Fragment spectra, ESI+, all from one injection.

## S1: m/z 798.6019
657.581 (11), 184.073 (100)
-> The ion is C45H85NO8P+. Likely class: Glycerophospholipids. (p = 1.00).
Peaks: 184.073: C5H15NO4P+ | 657.581: C43H77O4+

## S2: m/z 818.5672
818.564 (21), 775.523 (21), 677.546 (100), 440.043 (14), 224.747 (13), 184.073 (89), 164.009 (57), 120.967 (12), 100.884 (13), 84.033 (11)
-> The ion is C45H82NNaO8P+. Likely class: Glycerophospholipids. This ion alone may not settle the call. (p = 0.96).
Peaks: 164.009: C2H8NNaO4P+ | 677.546: C43H74NaO4+ | 775.523: C43H77NaO8P+ (loss of C2H5N) | 818.564: precursor

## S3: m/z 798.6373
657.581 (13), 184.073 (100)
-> Level 3: PC O-38:3 | C46H88NO7P | [M+H]+.
Peaks: 184.073: C5H15NO4P+ | 657.581: C43H77O4+

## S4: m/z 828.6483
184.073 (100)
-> Best ion formula, uncertain: C47H91NO8P+.
Peaks: 184.073: C5H15NO4P+

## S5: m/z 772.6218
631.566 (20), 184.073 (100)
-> Lipid: PC O-36:2 (C44H86NO7P, [M+H]+).
Peaks: 184.073: C5H15NO4P+ | 631.566: C41H75O4+

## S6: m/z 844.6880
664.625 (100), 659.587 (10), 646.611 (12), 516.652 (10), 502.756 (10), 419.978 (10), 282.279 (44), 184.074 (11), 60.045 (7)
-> [M+H]+ of HexCer 42:1;O4, C48H93NO10. (p = 0.98).
Peaks: 60.045: C2H6NO+ | 184.074: C9H12O4+• | 282.279: C18H36NO+ | 646.611: C42H80NO3+ | 664.625: C42H82NO4+

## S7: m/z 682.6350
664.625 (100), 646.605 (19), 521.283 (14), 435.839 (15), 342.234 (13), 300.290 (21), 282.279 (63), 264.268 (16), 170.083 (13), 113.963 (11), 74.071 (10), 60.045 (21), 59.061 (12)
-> C42H84NO5+; most likely C42H83NO5 as [M+H]+. No structure assigned. Likely class: Sphingolipids. (p = 0.94).
Peaks: 60.045: C2H6NO+ | 264.268: C18H34N+ | 282.279: C18H36NO+ | 300.290: C18H38NO2+ | 664.625: C42H82NO4+ (loss of H2O)

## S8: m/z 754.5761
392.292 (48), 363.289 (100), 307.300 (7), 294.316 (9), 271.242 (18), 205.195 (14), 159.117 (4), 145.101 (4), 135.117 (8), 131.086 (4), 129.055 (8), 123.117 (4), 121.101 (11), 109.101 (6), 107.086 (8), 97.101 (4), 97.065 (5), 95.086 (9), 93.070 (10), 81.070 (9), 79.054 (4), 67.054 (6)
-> The ion is C43H81NO7P+. Likely class: Glycerophospholipids. (p = 1.00).
Peaks: 67.054: C5H7+ | 79.054: C6H7+ | 81.070: C6H9+ | 93.070: C7H9+ | 95.086: C7H11+ | 97.065: C6H9O+ | 97.101: C7H13+ | 107.086: C8H11+ | 109.101: C8H13+ | 121.101: C9H13+ | 123.117: C9H15+ | 129.055: C6H9O3+ | 131.086: C10H11+ | 135.117: C10H15+ | 145.101: C11H13+ | 159.117: C12H15+ | 205.195: C15H25+ | 271.242: C20H31+ | 294.316: C20H40N+ | 307.300: C21H39O+ | 363.289: C23H39O3+ | 392.292: C20H43NO4P+

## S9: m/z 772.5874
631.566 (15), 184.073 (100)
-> The ion is C43H83NO8P+. Likely class: Glycerophospholipids. (p = 1.00).
Peaks: 184.073: C5H15NO4P+ | 631.566: C41H75O4+

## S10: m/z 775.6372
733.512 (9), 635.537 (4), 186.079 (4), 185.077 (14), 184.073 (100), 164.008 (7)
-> The ion is C43H88N2O7P+. (p = 0.97).
Peaks: 184.073: C5H15NO4P+ | 635.537: C36H76O6P+

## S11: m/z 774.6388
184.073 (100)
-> [M+H]+ of PC O-36:1, C44H88NO7P. (p = 0.99).
Peaks: 184.073: C5H15NO4P+

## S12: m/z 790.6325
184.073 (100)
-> Fragments are those of a phosphatidylcholine. Mass fits PC 36:0, C44H88NO8P, as [M+H]+.
Peaks: 184.073: C5H15NO4P+

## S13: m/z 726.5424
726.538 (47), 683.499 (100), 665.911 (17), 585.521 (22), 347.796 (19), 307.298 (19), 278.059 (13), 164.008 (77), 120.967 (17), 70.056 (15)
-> C39H78NNaO7P+; most likely C39H78NO7P as [M+Na]+. No structure assigned. Likely class: Glycerophospholipids. (p = 0.93).
Peaks: 164.008: C2H8NNaO4P+ | 307.298: C19H40NaO+ | 585.521: C37H70NaO3+ | 683.499: C37H73NaO7P+ (loss of C2H5N) | 726.538: precursor

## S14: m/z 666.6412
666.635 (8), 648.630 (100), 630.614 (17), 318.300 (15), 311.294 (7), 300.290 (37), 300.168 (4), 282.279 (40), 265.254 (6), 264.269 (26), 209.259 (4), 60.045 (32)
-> The ion is C42H84NO4+. Likely class: Sphingolipids. (p = 1.00).
Peaks: 60.045: C2H6NO+ | 264.269: C18H34N+ | 265.254: C18H33O+ | 282.279: C18H36NO+ | 300.290: C18H38NO2+ | 311.294: C20H39O2+ | 318.300: C18H40NO3+ | 648.630: C42H82NO3+ (loss of H2O) | 666.635: precursor

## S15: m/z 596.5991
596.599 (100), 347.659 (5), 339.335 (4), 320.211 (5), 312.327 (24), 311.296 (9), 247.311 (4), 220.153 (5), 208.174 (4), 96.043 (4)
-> The ion is C38H78NO3+. (p = 0.94).
Peaks: 311.296: C20H39O2+ | 312.327: C20H42NO+ | 596.599: precursor

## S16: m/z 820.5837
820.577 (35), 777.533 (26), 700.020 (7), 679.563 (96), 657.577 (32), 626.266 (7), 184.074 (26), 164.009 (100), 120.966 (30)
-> The ion is C45H84NNaO8P+. Likely class: Glycerophospholipids. (p = 0.94).
Peaks: 164.009: C2H8NNaO4P+ | 657.577: C41H78NaO4+ | 679.563: C43H76NaO4+ | 820.577: precursor

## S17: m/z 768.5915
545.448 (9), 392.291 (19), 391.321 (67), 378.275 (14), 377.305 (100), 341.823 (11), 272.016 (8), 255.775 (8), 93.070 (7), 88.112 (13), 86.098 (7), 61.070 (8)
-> The ion is C44H83NO7P+. Likely class: Glycerophospholipids. (p = 0.96).
Peaks: 88.112: C5H14N+ | 93.070: C7H9+ | 377.305: C24H41O3+ | 391.321: C25H43O3+ | 392.291: C20H43NO4P+

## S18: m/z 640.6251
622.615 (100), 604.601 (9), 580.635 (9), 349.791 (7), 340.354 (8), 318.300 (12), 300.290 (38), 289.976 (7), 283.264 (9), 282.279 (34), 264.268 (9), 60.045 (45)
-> The ion is C40H82NO4+. Likely class: Sphingolipids. (p = 1.00).
Peaks: 60.045: C2H6NO+ | 264.268: C18H34N+ | 282.279: C18H36NO+ | 283.264: C18H35O2+ | 300.290: C18H38NO2+ | 318.300: C18H40NO3+ | 604.601: C40H78NO2+ (loss of 2 H2O) | 622.615: C40H80NO3+ (loss of H2O)

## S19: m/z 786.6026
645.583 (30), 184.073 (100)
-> The ion is C44H85NO8P+. Likely class: Glycerophospholipids. (p = 0.95).
Peaks: 184.073: C5H15NO4P+ | 645.583: C42H77O4+

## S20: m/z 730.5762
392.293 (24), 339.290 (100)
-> The ion is C41H81NO7P+. Likely class: Glycerophospholipids. (p = 1.00).
Peaks: 339.290: C21H39O3+ | 392.293: C20H43NO4P+

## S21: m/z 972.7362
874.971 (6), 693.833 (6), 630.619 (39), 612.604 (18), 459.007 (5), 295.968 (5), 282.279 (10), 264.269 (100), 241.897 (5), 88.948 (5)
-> [M+H]+ of Hex2Cer 42:2;O2, C54H101NO13. (p = 0.96).
Peaks: 264.269: C18H34N+ | 282.279: C18H36NO+ | 630.619: C42H80NO2+

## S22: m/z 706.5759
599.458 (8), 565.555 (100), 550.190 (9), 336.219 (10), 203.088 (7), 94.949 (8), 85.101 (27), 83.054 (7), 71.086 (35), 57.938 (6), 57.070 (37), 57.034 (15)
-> The ion is C39H81NO7P+. Likely class: Glycerophospholipids. (p = 0.97).
Peaks: 57.034: C3H5O+ | 57.070: C4H9+ | 71.086: C5H11+ | 85.101: C6H13+ | 565.555: C37H73O3+

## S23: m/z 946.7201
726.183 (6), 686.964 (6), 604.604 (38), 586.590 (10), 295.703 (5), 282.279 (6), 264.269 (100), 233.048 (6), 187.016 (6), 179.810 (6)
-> C52H100NO13+; most likely C52H99NO13 as [M+H]+. No structure assigned. Likely class: Sphingolipids. (p = 0.96).
Peaks: 264.269: C18H34N+ | 282.279: C18H36NO+ | 586.590: C40H76NO+ | 604.604: C40H78NO2+

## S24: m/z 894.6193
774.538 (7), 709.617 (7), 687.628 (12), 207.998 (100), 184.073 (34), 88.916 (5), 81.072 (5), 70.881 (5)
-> C48H90NNaO10P+; most likely C48H90NO10P as [M+Na]+. No structure assigned. Likely class: Glycerophospholipids. (p = 0.96).
Peaks: 207.998: C3H8NNaO6P+

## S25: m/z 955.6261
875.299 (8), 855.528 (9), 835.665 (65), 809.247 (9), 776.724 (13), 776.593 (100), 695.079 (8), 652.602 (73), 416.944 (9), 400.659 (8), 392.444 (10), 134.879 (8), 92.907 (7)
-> Not annotated.

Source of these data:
Species: Homo sapiens
Instrument: Thermo Q Exactive Orbitrap
Study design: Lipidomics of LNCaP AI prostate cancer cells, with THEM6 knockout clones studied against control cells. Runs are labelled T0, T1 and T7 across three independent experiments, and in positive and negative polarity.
Material: LNCaP AI cells
Extract: butanol-methanol (1:1)
Method: positive polarity, reversed-phase C18
Strain: LNCaP AI
Run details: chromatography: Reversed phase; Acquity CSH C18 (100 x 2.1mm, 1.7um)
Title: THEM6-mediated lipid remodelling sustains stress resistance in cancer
